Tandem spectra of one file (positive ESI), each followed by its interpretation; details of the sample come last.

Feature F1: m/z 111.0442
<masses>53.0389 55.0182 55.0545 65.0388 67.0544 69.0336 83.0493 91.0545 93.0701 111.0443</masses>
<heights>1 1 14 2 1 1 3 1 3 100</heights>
<annotation>"C4H5+ (C2H2O2 lost)" "C3H3O+ (C3H4O lost)" "C4H7+ (C2O2 lost)" "C5H5+ (CH2O2 lost)" "C5H7+ (CO2 lost)" "C4H5O+ (C2H2O lost)" "C5H7O+ (CO lost)" "" "" "C6H7O2+ (precursor)"</annotation>
ID: Ion formula C6H7O2+; adduct and structure open. Confidence 1.00. It comes off at 12.6 min.

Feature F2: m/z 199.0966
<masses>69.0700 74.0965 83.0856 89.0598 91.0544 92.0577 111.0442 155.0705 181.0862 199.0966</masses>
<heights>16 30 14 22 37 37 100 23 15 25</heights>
<annotation>"C5H9+" "" "C6H11+" "C4H9O2+" "C7H7+" "" "C6H7O2+ (C4H8O2 lost)" "C8H11O3+ (C2H4O lost)" "C10H13O3+ (H2O lost)" "C10H15O4+ (precursor)"</annotation>
ID: Ion formula C10H15O4+; adduct and structure open. Confidence 0.99. It comes off at 12.6 min.

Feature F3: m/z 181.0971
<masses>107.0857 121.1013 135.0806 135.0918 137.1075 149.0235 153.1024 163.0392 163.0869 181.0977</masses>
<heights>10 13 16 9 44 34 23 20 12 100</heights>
<annotation>"C8H11+ (CH2N2O2 lost)" "" "" "C8H11N2+ (CH2O2 lost)" "C8H13N2+ (CO2 lost)" "" "C8H13N2O+ (CO lost)" "" "C9H11N2O+ (H2O lost)" "C9H13N2O2+ (precursor)"</annotation>
ID: Ion formula C9H13N2O2+; adduct and structure open. Confidence 0.99. It comes off at 12.7 min.

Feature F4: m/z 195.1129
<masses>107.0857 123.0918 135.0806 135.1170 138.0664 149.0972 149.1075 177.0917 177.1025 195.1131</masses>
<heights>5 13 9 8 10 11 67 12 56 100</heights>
<annotation>"C8H11+ (C2H4N2O2 lost)" "C7H11N2+ (C3H4O2 lost)" "C9H11O+ (CH4N2O lost)" "" "" "" "C9H13N2+ (CH2O2 lost)" "" "C10H13N2O+ (H2O lost)" "C10H15N2O2+ (precursor)"</annotation>
ID: Ion formula C10H15N2O2+; adduct and structure open. Confidence 0.97. It comes off at 12.8 min.

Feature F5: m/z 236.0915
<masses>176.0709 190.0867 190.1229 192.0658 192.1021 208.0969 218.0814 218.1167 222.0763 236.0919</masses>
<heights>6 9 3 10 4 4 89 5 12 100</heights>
<annotation>"C10H10NO2+ (C2H4O2 lost)" "C11H12NO2+ (CH2O2 lost)" "" "C10H10NO3+ (C2H4O lost)" "C11H14NO2+ (CO2 lost)" "C11H14NO3+ (CO lost)" "C12H12NO3+ (H2O lost)" "" "C11H12NO4+ (CH2 lost)" "C12H14NO4+ (precursor)"</annotation>
ID: Ion formula C12H14NO4+; adduct and structure open. Confidence 1.00. It comes off at 12.8 min.

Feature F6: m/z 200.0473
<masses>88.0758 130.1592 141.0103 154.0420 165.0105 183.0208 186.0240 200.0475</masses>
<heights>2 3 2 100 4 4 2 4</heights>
<annotation>"" "" "C7H6ClO+ (C2H5NO lost)" "C8H9ClN+ (CH2O2 lost)" "C9H6ClO+ (H2O + NH3 lost)" "C9H8ClO2+ (NH3 lost)" "" "C9H11ClNO2+ (precursor)"</annotation>
ID: [M+H]+, C9H10ClNO2, NC(Cc1ccc(Cl)cc1)C(=O)O, Fenclonine [level 2]. Class: Carboxylic acids and derivatives. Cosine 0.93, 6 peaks. It comes off at 12.8 min.

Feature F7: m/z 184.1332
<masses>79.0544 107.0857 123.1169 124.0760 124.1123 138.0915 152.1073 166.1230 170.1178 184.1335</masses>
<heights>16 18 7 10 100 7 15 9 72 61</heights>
<annotation>"C6H7+" "C8H11+ (C2H7NO2 lost)" "C9H15+ (CH3NO2 lost)" "C7H10NO+ (C3H8O lost)" "C8H14N+ (C2H4O2 lost)" "C8H12NO+ (C2H6O lost)" "C9H14NO+ (CH4O lost)" "C10H16NO+ (H2O lost)" "C9H16NO2+ (CH2 lost)" "C10H18NO2+ (precursor)"</annotation>
ID: C10H18NO2+; most likely C10H17NO2 as [M+H]+. No structure assigned. Confidence 0.83. It comes off at 12.9 min.
Possible structures for C10H17NO2 [M+H]+ (probability): 0.34 methyl 8-cyanooctanoate, COC(=O)CCCCCCCC#N | 0.66 none of these

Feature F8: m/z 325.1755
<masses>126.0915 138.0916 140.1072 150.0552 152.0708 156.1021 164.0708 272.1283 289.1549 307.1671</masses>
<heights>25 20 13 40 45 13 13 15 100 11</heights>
<annotation>"C7H12NO+" "C8H12NO+" "C8H14NO+" "C8H8NO2+" "C8H10NO2+" "C8H14NO2+" "C9H10NO2+" "C16H18NO3+ (2 H2O + NH3 lost)" "C16H21N2O3+ (2 H2O lost)" "C16H23N2O4+ (H2O lost)"</annotation>
ID: C16H25N2O5+; most likely C16H24N2O5 as [M+H]+. No structure assigned. Confidence 0.84. It comes off at 13.0 min.

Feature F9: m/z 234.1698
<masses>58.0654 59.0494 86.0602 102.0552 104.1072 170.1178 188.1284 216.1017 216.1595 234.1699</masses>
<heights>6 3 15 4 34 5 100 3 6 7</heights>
<annotation>"C3H8N+" "" "C4H8NO+" "C4H8NO2+" "C5H14NO+" "C9H16NO2+ (C2H8O2 lost)" "C9H18NO3+ (C2H6O lost)" "" "C11H22NO3+ (H2O lost)" "C11H24NO4+ (precursor)"</annotation>
ID: Ion formula C11H24NO4+; adduct and structure open. Likely class: Organooxygen compounds. Confidence 1.00. It comes off at 13.1 min.

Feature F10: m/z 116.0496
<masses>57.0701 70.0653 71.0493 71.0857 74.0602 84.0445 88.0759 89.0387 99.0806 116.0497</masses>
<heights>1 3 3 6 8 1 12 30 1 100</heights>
<annotation>"" "" "" "" "" "" "" "C7H5+ (HCN lost)" "" "C8H6N+ (precursor)"</annotation>
ID: Ion formula C8H6N+; adduct and structure open. Confidence 0.97. It comes off at 13.2 min.

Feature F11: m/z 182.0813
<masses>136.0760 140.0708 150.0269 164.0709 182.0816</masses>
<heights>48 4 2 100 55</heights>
<annotation>"C8H10NO+ (CH2O2 lost)" "" "" "C9H10NO2+ (H2O lost)" "C9H12NO3+ (precursor)"</annotation>
ID: Ion formula C9H12NO3+; adduct and structure open. Confidence 1.00. It comes off at 13.2 min.

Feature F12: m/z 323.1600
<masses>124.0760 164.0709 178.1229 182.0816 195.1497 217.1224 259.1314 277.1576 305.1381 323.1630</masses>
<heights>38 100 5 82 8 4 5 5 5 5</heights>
<annotation>"C7H10NO+" "C9H10NO2+" "C11H16NO+" "C9H12NO3+" "C11H19N2O+" "C14H17O2+" "" "" "" "C16H23N2O5+ (precursor)"</annotation>
ID: Best ion formula, uncertain: C16H23N2O5+. Confidence 0.51. It comes off at 13.2 min.

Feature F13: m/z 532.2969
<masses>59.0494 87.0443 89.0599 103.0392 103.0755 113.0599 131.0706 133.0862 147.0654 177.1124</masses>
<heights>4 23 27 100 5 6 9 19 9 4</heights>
<annotation>"C3H7O+" "C4H7O2+" "C4H9O2+" "C4H7O3+" "C5H11O2+" "C6H9O2+" "C6H11O3+" "C6H13O3+" "C6H11O4+" "C8H17O4+"</annotation>
ID: C22H46NO13+; most likely C22H42O13 as [M+NH4]+. No structure assigned. Likely class: Carboxylic acids and derivatives. Confidence 0.98. It comes off at 13.3 min.
Possible structures for C22H42O13 [M+NH4]+ (probability): 0.26 COC(=O)CCOCCOCCOCCOCCOCCOCCOCCOCCOCC(=O)O | 0.14 O=CCOCCOCCOCCOCCOCCOCCOCCOCCOCCOCC(=O)O | 0.09 CC(=O)OCCOCCOCCOCCOCCOCCOCCOCCOCCOCC(=O)O | 0.51 none of these

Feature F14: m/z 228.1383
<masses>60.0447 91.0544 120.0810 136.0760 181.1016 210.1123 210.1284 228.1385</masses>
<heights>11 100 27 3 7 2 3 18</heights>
<annotation>"C2H6NO+" "C7H7+" "C8H10N+" "" "C14H13+ (CH5NO lost)" "" "" "C15H18NO+ (precursor)"</annotation>
ID: C15H18NO+; most likely C15H17NO as [M+H]+. No structure assigned. Likely class: Benzene and substituted derivatives. Confidence 0.97. It comes off at 13.3 min.

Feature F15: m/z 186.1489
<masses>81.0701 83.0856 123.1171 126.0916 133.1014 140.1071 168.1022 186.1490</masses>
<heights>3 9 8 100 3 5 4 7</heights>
<annotation>"" "C6H11+" "C9H15+ (CH5NO2 lost)" "C7H12NO+ (C3H8O lost)" "" "C8H14NO+ (C2H6O lost)" "" "C10H20NO2+ (precursor)"</annotation>
ID: Ion formula C10H20NO2+; adduct and structure open. Confidence 1.00. It comes off at 13.4 min.

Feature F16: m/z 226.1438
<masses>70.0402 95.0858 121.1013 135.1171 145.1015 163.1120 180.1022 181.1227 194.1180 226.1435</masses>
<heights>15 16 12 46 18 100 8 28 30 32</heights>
<annotation>"" "C7H11+" "C9H13+" "C10H15+ (C2H5NO3 lost)" "C11H13+ (CH7NO3 lost)" "C11H15O+ (CH5NO2 lost)" "C10H14NO2+ (C2H6O lost)" "C11H17O2+ (CH3NO lost)" "C11H16NO2+ (CH4O lost)" "C12H20NO3+ (precursor)"</annotation>
ID: Ion formula C12H20NO3+; adduct and structure open. Confidence 1.00. It comes off at 13.4 min.

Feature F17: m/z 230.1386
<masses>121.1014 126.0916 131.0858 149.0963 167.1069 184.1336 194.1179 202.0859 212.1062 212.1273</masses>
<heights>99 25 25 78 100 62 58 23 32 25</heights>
<annotation>"C9H13+" "C7H12NO+" "C10H11+ (CH9NO4 lost)" "C10H13O+ (CH7NO3 lost)" "C10H15O2+ (CH5NO2 lost)" "C10H18NO2+ (CH2O2 lost)" "C11H16NO2+ (2 H2O lost)" "" "" "C11H18NO3+ (H2O lost)"</annotation>
ID: C11H20NO4+; most likely C11H19NO4 as [M+H]+. No structure assigned. Confidence 0.82. It comes off at 13.5 min.

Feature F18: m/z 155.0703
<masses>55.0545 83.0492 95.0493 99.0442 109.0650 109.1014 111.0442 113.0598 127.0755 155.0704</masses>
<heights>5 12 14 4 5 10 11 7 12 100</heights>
<annotation>"C4H7+" "C5H7O+ (C3H4O2 lost)" "C6H7O+ (C2H4O2 lost)" "C5H7O2+ (C3H4O lost)" "C7H9O+ (CH2O2 lost)" "" "C6H7O2+ (C2H4O lost)" "C6H9O2+ (C2H2O lost)" "C7H11O2+ (CO lost)" "C8H11O3+ (precursor)"</annotation>
ID: Ion formula C8H11O3+; adduct and structure open. Possibly formed in the source. Confidence 0.99. It comes off at 13.5 min.

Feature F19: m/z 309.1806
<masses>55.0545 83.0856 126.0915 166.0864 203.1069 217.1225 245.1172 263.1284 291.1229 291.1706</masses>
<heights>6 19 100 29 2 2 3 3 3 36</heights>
<annotation>"C4H7+" "C6H11+" "C7H12NO+" "C9H12NO2+" "" "" "" "" "" "C16H23N2O3+ (H2O lost)"</annotation>
ID: Ion C16H25N2O4+; neutral C16H24N2O4, RDBE 6; structure open. It comes off at 13.7 min.

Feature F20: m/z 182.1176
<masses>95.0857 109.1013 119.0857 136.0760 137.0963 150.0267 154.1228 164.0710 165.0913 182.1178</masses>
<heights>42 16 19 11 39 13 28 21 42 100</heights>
<annotation>"C7H11+ (C3H5NO2 lost)" "C8H13+ (C2H3NO2 lost)" "C9H11+ (CH5NO2 lost)" "C8H10NO+ (C2H6O lost)" "C9H13O+ (CH3NO lost)" "" "C9H16NO+ (CO lost)" "" "C10H13O2+ (NH3 lost)" "C10H16NO2+ (precursor)"</annotation>
ID: C10H16NO2+; most likely C10H15NO2 as [M+H]+. No structure assigned. Confidence 0.80. It comes off at 13.7 min.

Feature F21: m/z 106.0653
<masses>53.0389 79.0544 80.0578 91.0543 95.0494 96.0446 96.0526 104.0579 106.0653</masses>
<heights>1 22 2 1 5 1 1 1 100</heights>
<annotation>"C4H5+ (C3H3N lost)" "C6H7+ (HCN lost)" "" "" "" "" "" "" ""</annotation>
ID: Ion formula C7H8N+; adduct and structure open. Confidence 0.99. It comes off at 14.0 min.

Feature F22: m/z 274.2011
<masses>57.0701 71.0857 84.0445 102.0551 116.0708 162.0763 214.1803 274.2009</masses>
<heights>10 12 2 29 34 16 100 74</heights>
<annotation>"C4H9+" "C5H11+" "C4H6NO+" "C4H8NO2+" "C5H10NO2+" "C6H12NO4+" "C12H24NO2+ (C2H4O2 lost)" "C14H28NO4+ (precursor)"</annotation>
ID: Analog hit: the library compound | CCCCCCCCNC(CC(=O)O)C(=O)O | [M+H]+ | delta +28.0313 | +C2H4. So [M+H]+ of C14H27NO4. Treat the relationship as a lead only. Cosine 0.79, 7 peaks. It comes off at 14.0 min.

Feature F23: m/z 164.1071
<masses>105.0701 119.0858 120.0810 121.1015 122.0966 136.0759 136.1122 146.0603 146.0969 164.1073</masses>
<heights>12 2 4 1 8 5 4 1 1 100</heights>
<annotation>"C8H9+ (C2H5NO lost)" "C9H11+ (CH3NO lost)" "C8H10N+ (C2H4O lost)" "C9H13+ (HNCO lost)" "C8H12N+ (C2H2O lost)" "C8H10NO+ (C2H4 lost)" "C9H14N+ (CO lost)" "" "C10H12N+ (H2O lost)" "C10H14NO+ (precursor)"</annotation>
ID: Ion formula C10H14NO+; adduct and structure open. Confidence 1.00. It comes off at 14.1 min.

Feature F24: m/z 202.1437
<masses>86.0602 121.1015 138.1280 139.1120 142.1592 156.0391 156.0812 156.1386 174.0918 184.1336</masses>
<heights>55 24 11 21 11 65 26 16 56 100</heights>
<annotation>"C4H8NO+" "C9H13+ (CH7NO3 lost)" "C9H16N+ (CH2O2 + H2O lost)" "C9H15O+ (CH5NO2 lost)" "" "" "" "C9H18NO+ (CH2O2 lost)" "" "C10H18NO2+ (H2O lost)"</annotation>
ID: C10H20NO3+; most likely C10H19NO3 as [M+H]+. No structure assigned. Confidence 0.94. It comes off at 14.2 min.

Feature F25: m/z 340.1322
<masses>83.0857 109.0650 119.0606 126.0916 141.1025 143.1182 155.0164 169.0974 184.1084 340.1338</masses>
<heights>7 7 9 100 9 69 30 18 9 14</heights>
<annotation>"C6H11+" "C7H9O+" "C7H7N2+" "C7H12NO+" "C7H13N2O+" "C7H15N2O+" "C7H7O2S+" "C8H13N2O2+" "C8H14N3O2+" "C15H22N3O4S+ (precursor)"</annotation>
ID: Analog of Gliclazide (Cc1ccc(S(=O)(=O)NC(=O)NN2CC3CCCC3C2)cc1); mass difference +15.9949, +O. Formula C15H21N3O4S, [M+H]+. Probably an extra oxygen (hydroxylated or oxidized form); the site is not known. The scaffold is a hypothesis. It comes off at 14.3 min.

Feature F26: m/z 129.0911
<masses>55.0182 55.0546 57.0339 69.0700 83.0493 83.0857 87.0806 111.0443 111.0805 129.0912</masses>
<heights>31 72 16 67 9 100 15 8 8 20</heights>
<annotation>"C3H3O+ (C4H10O lost)" "C4H7+ (C3H6O2 lost)" "C3H5O+ (C4H8O lost)" "C5H9+ (C2H4O2 lost)" "C5H7O+ (C2H6O lost)" "C6H11+ (CH2O2 lost)" "C5H11O+ (C2H2O lost)" "" "C7H11O+ (H2O lost)" "C7H13O2+ (precursor)"</annotation>
ID: C7H13O2+; most likely C7H12O2 as [M+H]+. No structure assigned. Confidence 0.87. It comes off at 14.3 min.

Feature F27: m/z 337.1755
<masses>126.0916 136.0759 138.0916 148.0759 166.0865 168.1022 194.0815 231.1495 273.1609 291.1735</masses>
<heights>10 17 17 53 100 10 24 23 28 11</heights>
<annotation>"C7H12NO+" "C8H10NO+" "C8H12NO+" "C9H10NO+" "C9H12NO2+" "C9H14NO2+" "C10H12NO3+" "C14H19N2O+" "C16H21N2O2+ (CH2O2 + H2O lost)" ""</annotation>
ID: C17H25N2O5+; most likely C17H24N2O5 as [M+H]+. No structure assigned. Confidence 0.81. It comes off at 14.4 min.

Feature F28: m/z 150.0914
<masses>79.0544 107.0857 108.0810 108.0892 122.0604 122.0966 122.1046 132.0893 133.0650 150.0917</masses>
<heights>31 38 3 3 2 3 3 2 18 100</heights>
<annotation>"C6H7+ (C3H5NO lost)" "C8H11+ (HNCO lost)" "C7H10N+ (C2H2O lost)" "" "C7H8NO+ (C2H4 lost)" "C8H12N+ (CO lost)" "" "" "C9H9O+ (NH3 lost)" "C9H12NO+ (precursor)"</annotation>
ID: Ion formula C9H12NO+; adduct and structure open. Likely class: Benzene and substituted derivatives. Confidence 1.00. It comes off at 14.6 min.

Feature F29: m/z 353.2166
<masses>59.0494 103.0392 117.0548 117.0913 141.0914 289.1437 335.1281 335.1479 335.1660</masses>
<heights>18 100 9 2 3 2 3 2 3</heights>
<annotation>"C3H7O+" "C4H7O3+" "C5H9O3+" "" "" "" "" "" ""</annotation>
ID: Ion formula C16H33O8+; adduct and structure open. Confidence 0.99. It comes off at 14.6 min.

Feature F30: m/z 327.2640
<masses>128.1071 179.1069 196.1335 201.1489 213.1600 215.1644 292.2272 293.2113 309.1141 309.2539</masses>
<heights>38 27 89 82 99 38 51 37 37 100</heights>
<annotation>"C7H14NO+" "C11H15O2+" "C11H18NO2+" "C11H21O3+" "C11H21N2O2+" "C12H23O3+" "C18H30NO2+ (H2O + NH3 lost)" "" "" "C18H33N2O2+ (H2O lost)"</annotation>
ID: Ion formula C18H35N2O3+; adduct and structure open. Confidence 0.99. It comes off at 14.7 min.

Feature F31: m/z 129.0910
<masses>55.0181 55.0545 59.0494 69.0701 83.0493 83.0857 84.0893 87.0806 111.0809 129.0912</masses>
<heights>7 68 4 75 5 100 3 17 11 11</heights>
<annotation>"C3H3O+ (C4H10O lost)" "C4H7+ (C3H6O2 lost)" "" "C5H9+ (C2H4O2 lost)" "C5H7O+ (C2H6O lost)" "C6H11+ (CH2O2 lost)" "" "C5H11O+ (C2H2O lost)" "C7H11O+ (H2O lost)" "C7H13O2+ (precursor)"</annotation>
ID: C7H13O2+; most likely C7H12O2 as [M+H]+. No structure assigned. Likely class: Lactones. Confidence 0.94. It comes off at 14.7 min.
Possible structures for C7H12O2 [M+H]+ (probability): 0.04 CCC1CCCC(=O)O1 | 0.04 4-butan-2-yloxetan-2-one, CCC(C)C1CC(=O)O1 | 0.04 CC1CCC(=O)OC1C | 0.88 none of these

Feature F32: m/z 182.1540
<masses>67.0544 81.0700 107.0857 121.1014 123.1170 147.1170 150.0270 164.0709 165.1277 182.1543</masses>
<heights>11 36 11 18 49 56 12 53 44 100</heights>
<annotation>"C5H7+" "C6H9+" "C8H11+ (C3H9NO lost)" "C9H13+ (C2H7NO lost)" "C9H15+ (C2H5NO lost)" "C11H15+ (H2O + NH3 lost)" "" "" "C11H17O+ (NH3 lost)" "C11H20NO+ (precursor)"</annotation>
ID: Ion formula C11H20NO+; adduct and structure open. Confidence 0.97. It comes off at 14.7 min.

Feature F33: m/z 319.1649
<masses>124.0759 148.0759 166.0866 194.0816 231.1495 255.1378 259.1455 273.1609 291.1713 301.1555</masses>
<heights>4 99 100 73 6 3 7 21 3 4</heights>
<annotation>"" "C9H10NO+" "C9H12NO2+" "C10H12NO3+" "C14H19N2O+ (C3H4O3 lost)" "" "C15H19N2O2+ (C2H4O2 lost)" "C16H21N2O2+ (CH2O2 lost)" "" ""</annotation>
ID: C17H23N2O4+; most likely C17H22N2O4 as [M+H]+. No structure assigned. Confidence 0.94. It comes off at 14.8 min.

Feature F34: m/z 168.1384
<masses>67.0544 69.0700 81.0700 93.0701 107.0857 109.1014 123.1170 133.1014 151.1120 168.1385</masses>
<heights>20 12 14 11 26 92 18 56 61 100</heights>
<annotation>"C5H7+" "C5H9+ (C5H9NO lost)" "C6H9+ (C4H9NO lost)" "C7H9+ (C3H9NO lost)" "C8H11+ (C2H7NO lost)" "C8H13+ (C2H5NO lost)" "C9H15+ (CH3NO lost)" "C10H13+ (H2O + NH3 lost)" "C10H15O+ (NH3 lost)" "C10H18NO+ (precursor)"</annotation>
ID: Level 3: related to the [M+H-H2O]+ ion of 3-hydroxy-4-decenoic acid, CCCCCC=CC(O)CC(=O)O, with +HN -O (-0.9840 Da). Ion formula C10H18NO+. Reads as O replaced by NH (such as acid to amide). It comes off at 14.8 min.

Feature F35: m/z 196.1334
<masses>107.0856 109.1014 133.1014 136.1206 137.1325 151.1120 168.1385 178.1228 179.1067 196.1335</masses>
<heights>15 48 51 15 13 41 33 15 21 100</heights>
<annotation>"C8H11+ (C3H7NO2 lost)" "C8H13+ (C3H5NO2 lost)" "C10H13+ (CH5NO2 lost)" "" "C10H17+ (CHNO2 lost)" "C10H15O+ (CH3NO lost)" "C10H18NO+ (CO lost)" "C11H16NO+ (H2O lost)" "C11H15O2+ (NH3 lost)" "C11H18NO2+ (precursor)"</annotation>
ID: Ion formula C11H18NO2+; adduct and structure open. Confidence 0.99. It comes off at 14.8 min.

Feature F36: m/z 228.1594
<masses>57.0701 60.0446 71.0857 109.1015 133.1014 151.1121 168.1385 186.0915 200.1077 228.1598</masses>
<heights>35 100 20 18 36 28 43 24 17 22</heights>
<annotation>"C4H9+" "C2H6NO+" "C5H11+" "C8H13+" "C10H13+ (C2H9NO3 lost)" "C10H15O+ (C2H7NO2 lost)" "C10H18NO+ (C2H4O2 lost)" "" "" "C12H22NO3+ (precursor)"</annotation>
ID: Ion formula C12H22NO3+; adduct and structure open. Confidence 0.99. It comes off at 14.9 min.

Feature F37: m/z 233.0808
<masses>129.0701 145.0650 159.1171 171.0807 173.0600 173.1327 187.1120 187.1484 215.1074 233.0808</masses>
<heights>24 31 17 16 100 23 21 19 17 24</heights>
<annotation>"C10H9+" "C10H9O+ (C3H4O3 lost)" "" "C12H11O+ (CH2O3 lost)" "C11H9O2+ (C2H4O2 lost)" "" "" "" "" "C13H13O4+ (precursor)"</annotation>
ID: Ion formula C13H13O4+; adduct and structure open. Confidence 0.96. It comes off at 14.9 min.

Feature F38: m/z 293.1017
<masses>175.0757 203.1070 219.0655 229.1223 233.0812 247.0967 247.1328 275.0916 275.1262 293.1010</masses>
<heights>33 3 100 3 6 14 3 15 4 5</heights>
<annotation>"C11H11O2+" "" "C12H11O4+ (C3H6O2 lost)" "" "C13H13O4+ (C2H4O2 lost)" "C14H15O4+ (CH2O2 lost)" "" "C15H15O5+ (H2O lost)" "" "C15H17O6+ (precursor)"</annotation>
ID: Ion formula C15H17O6+; adduct and structure open. Confidence 1.00. It comes off at 15.0 min.

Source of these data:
MS platform: Q Exactive HF
Sample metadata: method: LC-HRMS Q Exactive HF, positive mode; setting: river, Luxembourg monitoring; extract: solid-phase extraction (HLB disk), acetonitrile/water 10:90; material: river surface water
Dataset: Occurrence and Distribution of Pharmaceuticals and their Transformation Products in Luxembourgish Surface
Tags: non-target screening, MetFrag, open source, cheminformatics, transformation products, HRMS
